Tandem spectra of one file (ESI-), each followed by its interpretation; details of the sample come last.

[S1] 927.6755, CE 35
m=112.9849;h=100 "C2H2NaO4-"
m=799.6670;h=97 "C46H92N2O6P-"
m=168.0419;h=9
m=859.6907;h=5
m=696.5572;h=3
m=248.9647;h=3
m=175.0289;h=3
m=216.8362;h=2
-> Composition C49H97N2NaO10P-; not identified further. Another ion of the same compound would help confirm this. It comes off at 582 s.

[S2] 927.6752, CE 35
m=799.6652;h=100
m=112.9850;h=96 "C2H2NaO4-"
m=410.3398;h=25 "C28H44NO-"
m=695.4557;h=23
m=292.2537;h=19
m=288.0748;h=17
m=122.8869;h=17
m=405.7814;h=17
m=112.9885;h=14
m=146.9231;h=13
m=113.1158;h=11
-> Composition C49H97N2NaO10P-; not identified further. Another ion of the same compound would help confirm this. It comes off at 586 s.

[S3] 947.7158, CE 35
m=255.2317;h=100 "C16H31O2-"
m=281.2469;h=79 "C18H33O2-"
m=883.6988;h=60 "C55H95O8- (loss of CH2O2 + H2O)"
m=901.7108;h=52 "C55H97O9- (loss of CH2O2)"
m=307.1897;h=35 "C18H27O4-"
m=289.1790;h=34 "C18H25O3-"
m=773.6264;h=25 "C48H85O7-"
m=880.6274;h=13
m=660.2679;h=13
m=694.1128;h=13
m=934.9911;h=12
m=197.1176;h=11 "C11H17O3-"
m=252.0833;h=11
-> Composition C56H99O11-; not identified further. It comes off at 569 s.

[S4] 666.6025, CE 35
m=620.5965;h=100 "C40H78NO3- (loss of CH2O2)"
m=364.3568;h=28 "C24H46NO-"
m=321.3146;h=7 "C22H41O-"
m=237.2211;h=7 "C16H29O-"
m=590.5861;h=5 "C39H76NO2- (loss of C2H4O3)"
m=338.3411;h=5 "C22H44NO-"
m=572.5756;h=4
m=263.2366;h=3
m=339.3252;h=3
m=380.3519;h=3
m=588.5705;h=3
-> Composition C41H80NO5-; not identified further. Likely class: Sphingolipids. It comes off at 593 s.

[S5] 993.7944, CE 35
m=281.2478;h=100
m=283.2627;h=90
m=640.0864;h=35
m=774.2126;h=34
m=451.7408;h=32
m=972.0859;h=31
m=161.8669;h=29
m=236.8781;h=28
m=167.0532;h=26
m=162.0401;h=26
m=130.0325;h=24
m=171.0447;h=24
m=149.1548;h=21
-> Unknown. It comes off at 597 s.

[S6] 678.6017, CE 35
m=632.5967;h=100 "C41H78NO3- (loss of CH2O2)"
m=390.3726;h=15 "C26H48NO-"
m=376.3566;h=8 "C25H46NO-"
m=602.5865;h=5 "C40H76NO2- (loss of C2H4O3)"
m=223.2053;h=4 "C15H27O-"
m=347.3304;h=4 "C24H43O-"
m=249.2215;h=3
m=584.5745;h=3
m=600.5708;h=3
m=365.3419;h=2
m=406.3669;h=2
-> Composition C42H80NO5-; not identified further. Likely class: Sphingolipids. It comes off at 573 s.

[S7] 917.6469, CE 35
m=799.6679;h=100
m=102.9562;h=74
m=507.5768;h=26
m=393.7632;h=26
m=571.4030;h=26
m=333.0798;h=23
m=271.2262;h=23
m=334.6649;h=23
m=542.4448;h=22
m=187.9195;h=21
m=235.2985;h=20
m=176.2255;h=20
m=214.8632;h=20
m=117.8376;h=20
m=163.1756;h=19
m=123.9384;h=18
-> No annotation. It comes off at 582 s.

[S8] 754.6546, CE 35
m=708.6484;h=100 "C44H86NO5- (loss of CH2O2)"
m=337.3456;h=5 "C23H45O-"
m=637.4567;h=4
m=219.8347;h=4
m=160.9847;h=3
m=114.9443;h=3
m=143.9699;h=3
m=121.9564;h=3
-> Composition C45H88NO7-; not identified further. It comes off at 585 s.

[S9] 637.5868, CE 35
m=591.5811;h=100 "C38H75N2O2- (loss of CH2O2)"
m=325.3207;h=32 "C20H41N2O-"
m=112.9853;h=14
m=637.5911;h=13 "precursor"
m=177.9959;h=11
m=303.0897;h=9
m=304.0435;h=9
-> Composition C39H77N2O4-; not identified further. It comes off at 574 s.

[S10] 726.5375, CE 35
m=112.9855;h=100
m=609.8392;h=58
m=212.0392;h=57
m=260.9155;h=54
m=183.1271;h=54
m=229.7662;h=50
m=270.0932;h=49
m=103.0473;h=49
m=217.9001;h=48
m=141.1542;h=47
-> Unassigned. It comes off at 592 s.

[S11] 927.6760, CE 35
m=112.9849;h=100 "C2H2NaO4-"
m=799.6669;h=78 "C46H92N2O6P-"
m=552.5005;h=8
m=572.7308;h=8
m=552.6740;h=8
m=315.9555;h=7
m=148.0711;h=6
m=143.8318;h=6
m=127.0592;h=5
-> Composition C49H97N2NaO10P-; not identified further. Another ion of the same compound would help confirm this. It comes off at 577 s.

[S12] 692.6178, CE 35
m=646.6115;h=100 "C42H80NO3- (loss of CH2O2)"
m=390.3720;h=29 "C26H48NO-"
m=347.3298;h=5 "C24H43O-"
m=237.2208;h=5 "C16H29O-"
m=616.6006;h=5 "C41H78NO2- (loss of C2H4O3)"
m=598.5910;h=4 "C41H76NO- (loss of C2H6O4)"
m=406.3667;h=4
m=364.3563;h=4
m=628.5206;h=4
m=263.2364;h=3
m=365.3405;h=3
m=646.5394;h=3
m=614.5854;h=2
-> Composition C43H82NO5-; not identified further. Likely class: Sphingolipids. It comes off at 594 s.

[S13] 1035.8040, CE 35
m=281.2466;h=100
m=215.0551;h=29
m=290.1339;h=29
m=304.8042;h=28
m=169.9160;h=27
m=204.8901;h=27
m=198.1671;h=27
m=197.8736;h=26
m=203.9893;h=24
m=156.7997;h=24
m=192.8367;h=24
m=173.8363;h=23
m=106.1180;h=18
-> No confident match or formula. It comes off at 594 s.

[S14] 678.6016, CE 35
m=632.5964;h=100 "C41H78NO3- (loss of CH2O2)"
m=378.3725;h=18 "C25H48NO-"
m=390.3720;h=8 "C26H48NO-"
m=376.3562;h=6 "C25H46NO-"
m=602.5849;h=6 "C40H76NO2- (loss of C2H4O3)"
m=235.2052;h=5 "C16H27O-"
m=249.2205;h=5 "C17H29O-"
m=335.3310;h=4 "C23H43O-"
m=600.5696;h=4 "C40H74NO2- (loss of C2H6O3)"
m=584.5746;h=4
m=261.2212;h=3
m=394.3651;h=3
m=291.2050;h=2
m=364.8592;h=2
m=591.8044;h=2
m=530.0800;h=2
m=639.3033;h=2
m=159.8937;h=2
m=578.5508;h=2
-> Composition C42H80NO5-; not identified further. It comes off at 578 s.

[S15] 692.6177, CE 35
m=646.6110;h=100 "C42H80NO3- (loss of CH2O2)"
m=390.3720;h=28 "C26H48NO-"
m=646.5323;h=21
m=628.5203;h=18
m=237.2208;h=6 "C16H29O-"
m=347.3297;h=6 "C24H43O-"
m=616.6008;h=5 "C41H78NO2- (loss of C2H4O3)"
m=598.5900;h=4 "C41H76NO- (loss of C2H6O4)"
m=365.3404;h=4
m=364.3564;h=4
m=263.2365;h=3
m=406.3663;h=2
m=614.5834;h=2
-> Composition C43H82NO5-; not identified further. Likely class: Sphingolipids. It comes off at 589 s.

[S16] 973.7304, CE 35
m=281.2469;h=100 "C18H33O2-"
m=795.5611;h=41
m=909.7144;h=37 "C57H97O8- (loss of CH2O2 + H2O)"
m=927.7221;h=27 "C57H99O9- (loss of CH2O2)"
m=777.5510;h=20
m=255.2305;h=18
m=307.1898;h=16 "C18H27O4-"
m=799.6447;h=14
m=794.5566;h=9
m=478.6606;h=9
m=781.7635;h=9
m=773.8986;h=9
m=547.3983;h=9 "C33H55O6-"
m=467.2223;h=8
m=99.1006;h=5
m=101.0364;h=4
-> Composition C58H101O11-; not identified further. It comes off at 570 s.

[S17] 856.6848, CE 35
m=810.6794;h=100 "C48H92NO8- (loss of CH2O2)"
m=648.6270;h=29 "C42H82NO3-"
m=392.3869;h=10 "C26H50NO-"
m=101.0236;h=4
m=367.3565;h=4
m=237.2209;h=3
m=810.5894;h=3
m=349.3469;h=3
m=677.2128;h=3
m=449.1022;h=3
m=440.7986;h=3
m=537.1684;h=3
m=481.2869;h=3
m=339.0942;h=3
m=152.8932;h=3
m=271.2957;h=3
m=230.0453;h=2
-> Composition C49H94NO10-; not identified further. Likely class: Sphingolipids. It comes off at 593 s.

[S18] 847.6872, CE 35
m=787.6661;h=100 "C45H92N2O6P- (loss of C2H4O2)"
m=669.5662;h=23 "C39H78N2O4P-"
m=801.6605;h=18
m=168.0425;h=16 "C4H11NO4P-"
m=627.5153;h=12
m=738.6517;h=10 "C45H89NO4P-"
m=486.7206;h=9
m=828.4560;h=8
m=348.1786;h=8 "C19H26NO5-"
m=412.2195;h=8
m=291.7107;h=7
m=361.8238;h=7
m=391.7313;h=7
m=266.1097;h=7
m=336.6989;h=7
m=218.7674;h=7
m=132.1215;h=7
m=125.1322;h=5 "C9H17-"
m=129.0738;h=5
m=108.1329;h=4
m=97.0401;h=4 "C4H5N2O-"
-> Lipid: SM 41:0;O2 (C46H95N2O6P, [M+HCOO]-). It comes off at 577 s.

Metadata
Organism or sample type: Homo sapiens
Instrument: Obitrap ID-X Tribrid
Clinical group: deceased body donor
Method: HILIC, negative ESI, metabolomics
Material: tibial bone
Decomposition stage: Fresh
Time: 2-10 days (fresh, pre-placement)
Dataset: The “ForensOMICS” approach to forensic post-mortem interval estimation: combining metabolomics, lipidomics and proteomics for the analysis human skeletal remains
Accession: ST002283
